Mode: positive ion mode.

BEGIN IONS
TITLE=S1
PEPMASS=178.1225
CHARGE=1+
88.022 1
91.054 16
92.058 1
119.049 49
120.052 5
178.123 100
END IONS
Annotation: Ion formula C11H16NO+; adduct and structure open. It comes off at 430 s.
Fragment ions: 91.054: C7H7+ (C4H9NO lost); 119.049: C8H7O+ (C3H9N lost); 178.123: C11H16NO+ precursor

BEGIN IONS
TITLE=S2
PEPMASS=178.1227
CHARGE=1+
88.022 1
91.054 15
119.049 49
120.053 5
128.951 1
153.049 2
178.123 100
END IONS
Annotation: Ion formula C11H16NO+; adduct and structure open. It comes off at 406 s.
Fragment ions: 91.054: C7H7+ (C4H9NO lost); 119.049: C8H7O+ (C3H9N lost); 178.123: C11H16NO+ precursor

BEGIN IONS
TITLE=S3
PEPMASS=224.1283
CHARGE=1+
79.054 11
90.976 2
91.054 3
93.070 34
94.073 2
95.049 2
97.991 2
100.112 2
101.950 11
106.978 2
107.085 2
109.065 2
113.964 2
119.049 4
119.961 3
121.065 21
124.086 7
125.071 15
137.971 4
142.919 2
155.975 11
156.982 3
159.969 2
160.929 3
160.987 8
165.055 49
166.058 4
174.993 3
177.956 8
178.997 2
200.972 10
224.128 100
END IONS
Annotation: Ion formula C12H18NO3+; adduct and structure open. It comes off at 425 s.
Fragment ions: 79.054: C6H7+; 91.054: C7H7+; 93.070: C7H9+; 95.049: C6H7O+; 100.112: C6H14N+; 107.085: C8H11+; 109.065: C7H9O+; 119.049: C8H7O+; 121.065: C8H9O+; 165.055: C9H9O3+ (C3H9N lost); 224.128: C12H18NO3+ precursor

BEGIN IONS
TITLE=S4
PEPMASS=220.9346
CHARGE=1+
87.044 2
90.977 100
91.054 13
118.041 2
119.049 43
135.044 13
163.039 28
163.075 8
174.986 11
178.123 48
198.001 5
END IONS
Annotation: No annotation. It comes off at 424 s.

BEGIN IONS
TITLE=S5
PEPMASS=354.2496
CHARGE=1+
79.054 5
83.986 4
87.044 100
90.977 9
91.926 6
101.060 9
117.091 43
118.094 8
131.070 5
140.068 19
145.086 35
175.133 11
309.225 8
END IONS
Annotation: Likely formula C16H32O7 ([M+NH4]+, ion C16H36NO7+). It comes off at 402 s.
Chance of each structure for C16H32O7 [M+NH4]+: 0.08 CC(O)COC(C)COC(C)COC(C)COC(C)COC=O (in silico); 0.06 O=COCCCOCCCOCCCOCCCOCCCO (in silico); 0.86 something else
Fragment ions: 79.054: C6H7+; 87.044: C4H7O2+; 101.060: C5H9O2+; 117.091: C6H13O2+; 131.070: C6H11O3+; 145.086: C7H13O3+; 175.133: C9H19O3+

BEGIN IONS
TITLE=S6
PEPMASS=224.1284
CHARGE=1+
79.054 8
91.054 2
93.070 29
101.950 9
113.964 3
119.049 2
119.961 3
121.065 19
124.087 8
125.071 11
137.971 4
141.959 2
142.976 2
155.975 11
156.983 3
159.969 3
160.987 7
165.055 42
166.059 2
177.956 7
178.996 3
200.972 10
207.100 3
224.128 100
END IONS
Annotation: Ion formula C12H18NO3+; adduct and structure open. It comes off at 404 s.
Fragment ions: 79.054: C6H7+; 91.054: C7H7+; 93.070: C7H9+; 119.049: C8H7O+; 121.065: C8H9O+; 165.055: C9H9O3+ (C3H9N lost); 224.128: C12H18NO3+ precursor

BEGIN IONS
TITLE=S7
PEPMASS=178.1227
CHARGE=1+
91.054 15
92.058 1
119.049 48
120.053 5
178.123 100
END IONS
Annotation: Ion formula C11H16NO+; adduct and structure open. It comes off at 399 s.
Fragment ions: 91.054: C7H7+ (C4H9NO lost); 119.049: C8H7O+ (C3H9N lost); 178.123: C11H16NO+ precursor

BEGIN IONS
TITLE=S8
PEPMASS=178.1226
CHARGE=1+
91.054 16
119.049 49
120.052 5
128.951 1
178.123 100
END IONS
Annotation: Ion formula C11H16NO+; adduct and structure open. It comes off at 418 s.
Fragment ions: 91.054: C7H7+ (C4H9NO lost); 119.049: C8H7O+ (C3H9N lost); 178.123: C11H16NO+ precursor

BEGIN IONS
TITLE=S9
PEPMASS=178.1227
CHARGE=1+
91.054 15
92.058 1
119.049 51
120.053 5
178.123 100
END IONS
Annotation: Ion formula C11H16NO+; adduct and structure open. It comes off at 412 s.
Fragment ions: 91.054: C7H7+ (C4H9NO lost); 119.049: C8H7O+ (C3H9N lost); 178.123: C11H16NO+ precursor

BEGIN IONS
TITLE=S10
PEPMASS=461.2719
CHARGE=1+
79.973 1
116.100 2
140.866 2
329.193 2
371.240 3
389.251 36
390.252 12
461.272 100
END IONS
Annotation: Likely formula C21H42O9 ([M+Na]+, ion C21H42NaO9+). It comes off at 427 s.
Chance of each structure for C21H42O9 [M+Na]+: 0.49 CCCCCCOCCOCCOCCOCCOCCOCCOCCC(=O)O; 0.04 CC(O)COC(C)COC(C)COC(C)COC(C)COC(C)COCCC(=O)O; 0.04 CC(O)COC(C)COC(C)COC(C)COC(C)COC(C)COC(C)C(=O)O (in silico); 0.43 something else
Fragment ions: 329.193: C15H30NaO6+; 371.240: C18H36NaO6+ (C3H6O3 lost); 389.251: C18H38NaO7+ (C3H4O2 lost); 461.272: C21H42NaO9+ precursor

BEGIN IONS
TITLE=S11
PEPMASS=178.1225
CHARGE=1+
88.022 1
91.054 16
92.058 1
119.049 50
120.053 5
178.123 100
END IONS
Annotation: Ion formula C11H16NO+; adduct and structure open. It comes off at 436 s.
Fragment ions: 91.054: C7H7+ (C4H9NO lost); 119.049: C8H7O+ (C3H9N lost); 178.123: C11H16NO+ precursor

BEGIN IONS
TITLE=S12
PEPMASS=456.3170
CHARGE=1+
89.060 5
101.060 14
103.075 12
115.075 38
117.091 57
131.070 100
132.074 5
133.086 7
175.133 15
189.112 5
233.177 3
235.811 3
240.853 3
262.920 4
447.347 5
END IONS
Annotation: Likely formula C21H42O9 ([M+NH4]+, ion C21H46NO9+). Likely class: Organooxygen compounds. It comes off at 421 s.
Chance of each structure for C21H42O9 [M+NH4]+: 0.19 CC(O)COC(C)COC(C)COC(C)COC(C)COC(C)COC(C)C(=O)O (in silico); 0.08 CC(O)COC(C)COC(C)COC(C)COC(C)COC(C)COCCC(=O)O; 0.73 something else
Fragment ions: 89.060: C4H9O2+; 101.060: C5H9O2+; 103.075: C5H11O2+; 115.075: C6H11O2+; 117.091: C6H13O2+; 131.070: C6H11O3+; 133.086: C6H13O3+; 175.133: C9H19O3+; 189.112: C9H17O4+

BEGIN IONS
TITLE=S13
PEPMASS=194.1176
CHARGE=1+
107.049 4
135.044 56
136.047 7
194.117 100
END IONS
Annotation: Ion formula C11H16NO2+; adduct and structure open. It comes off at 402 s.
Fragment ions: 107.049: C7H7O+ (C4H9NO lost); 135.044: C8H7O2+ (C3H9N lost); 194.117: C11H16NO2+ precursor

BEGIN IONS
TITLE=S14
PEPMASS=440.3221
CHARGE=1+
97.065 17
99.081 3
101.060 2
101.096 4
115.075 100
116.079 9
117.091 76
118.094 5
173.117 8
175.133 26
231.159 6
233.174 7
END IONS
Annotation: Likely formula C21H42O8 ([M+NH4]+, ion C21H46NO8+). Likely class: Organooxygen compounds. It comes off at 428 s.
Chance of each structure for C21H42O8 [M+NH4]+: 0.13 CC(O)COC(C)COC(C)COC(C)COC(C)COC(C)COCC1CO1 (in silico); 0.87 something else
Fragment ions: 97.065: C6H9O+; 101.096: C6H13O+; 115.075: C6H11O2+; 117.091: C6H13O2+; 173.117: C9H17O3+; 175.133: C9H19O3+; 231.159: C12H23O4+; 233.174: C12H25O4+

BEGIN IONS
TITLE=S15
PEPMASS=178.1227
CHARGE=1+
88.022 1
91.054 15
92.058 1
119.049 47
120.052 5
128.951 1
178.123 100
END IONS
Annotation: Ion formula C11H16NO+; adduct and structure open. It comes off at 424 s.
Fragment ions: 91.054: C7H7+ (C4H9NO lost); 119.049: C8H7O+ (C3H9N lost); 178.123: C11H16NO+ precursor

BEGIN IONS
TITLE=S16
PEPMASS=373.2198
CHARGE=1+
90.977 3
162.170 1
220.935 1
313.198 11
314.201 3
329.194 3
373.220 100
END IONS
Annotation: Unknown. It comes off at 431 s.

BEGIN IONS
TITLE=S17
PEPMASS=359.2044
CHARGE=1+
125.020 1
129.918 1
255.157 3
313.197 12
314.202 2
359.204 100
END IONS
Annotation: Likely formula C16H32O7 ([M+Na]+, ion C16H32NaO7+). This ion alone may not settle the call. It comes off at 406 s.
Fragment ions: 255.157: C12H24NaO4+; 313.197: C15H30NaO5+ (CH2O2 lost); 359.204: C16H32NaO7+ precursor

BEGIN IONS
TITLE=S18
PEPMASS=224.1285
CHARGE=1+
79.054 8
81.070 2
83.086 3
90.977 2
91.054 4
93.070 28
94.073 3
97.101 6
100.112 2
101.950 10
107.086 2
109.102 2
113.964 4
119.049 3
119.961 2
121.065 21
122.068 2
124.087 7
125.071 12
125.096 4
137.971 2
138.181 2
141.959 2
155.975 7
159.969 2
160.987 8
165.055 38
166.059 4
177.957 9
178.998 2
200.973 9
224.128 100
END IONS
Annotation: Ion formula C12H18NO3+; adduct and structure open. It comes off at 417 s.
Fragment ions: 79.054: C6H7+; 81.070: C6H9+; 83.086: C6H11+; 91.054: C7H7+; 93.070: C7H9+; 97.101: C7H13+; 100.112: C6H14N+; 107.086: C8H11+; 109.102: C8H13+; 119.049: C8H7O+; 121.065: C8H9O+; 125.096: C8H13O+ (C4H5NO2 lost); 165.055: C9H9O3+ (C3H9N lost); 224.128: C12H18NO3+ precursor

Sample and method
Mass spectrometer: Q Exactive
This injection: run type: blank; method: positive mode
Title: Marine DOM Hawaii K-Bay Survey
Tags: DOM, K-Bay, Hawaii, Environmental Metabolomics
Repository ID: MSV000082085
